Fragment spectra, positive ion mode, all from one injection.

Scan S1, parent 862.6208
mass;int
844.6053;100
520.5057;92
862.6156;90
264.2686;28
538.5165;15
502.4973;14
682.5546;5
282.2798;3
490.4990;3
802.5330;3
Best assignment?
Lipid Hex2Cer 18:1;O2/16:0 (C46H87NO13, [M+H]+), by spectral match. Compound class: dihexosylceramide. Eluted at 5.9 min.
Annotated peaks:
m/z 264.2686 C18H34N+
m/z 282.2798 C18H36NO+
m/z 490.4990 C33H64NO+
m/z 502.4973 C34H64NO+
m/z 520.5057 C34H66NO2+
m/z 538.5165 C34H68NO3+
m/z 862.6156 C46H88NO13+ precursor

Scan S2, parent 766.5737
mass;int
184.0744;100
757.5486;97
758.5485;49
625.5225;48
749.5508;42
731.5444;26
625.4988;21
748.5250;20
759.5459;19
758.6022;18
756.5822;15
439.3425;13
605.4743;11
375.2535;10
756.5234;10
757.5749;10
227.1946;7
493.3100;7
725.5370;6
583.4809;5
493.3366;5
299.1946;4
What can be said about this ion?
[M+H]+ of PC O-36:5, C44H80NO7P (rule-based lipid annotation). Eluted at 5.8 min.
Annotated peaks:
m/z 375.2535 C23H35O4+
m/z 493.3100 C28H46O5P+
m/z 583.4809 C35H68O4P+
m/z 625.5225 C41H69O4+
m/z 749.5508 C44H78O7P+

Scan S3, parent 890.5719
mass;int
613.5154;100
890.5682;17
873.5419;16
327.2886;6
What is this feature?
C46H85NO13P+; most likely C46H81O13P as [M+NH4]+. No structure assigned. Likely class: Glycerophospholipids. Confidence 0.99. Eluted at 5.7 min.
Annotated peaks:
m/z 327.2886 C20H39O3+
m/z 613.5154 C40H69O4+
m/z 873.5419 C46H82O13P+
m/z 890.5682 C46H85NO13P+ precursor

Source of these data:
Source: Homo sapiens
Time: visit 1
Material: plasma
Clinical group: metabolic syndrome
Dataset: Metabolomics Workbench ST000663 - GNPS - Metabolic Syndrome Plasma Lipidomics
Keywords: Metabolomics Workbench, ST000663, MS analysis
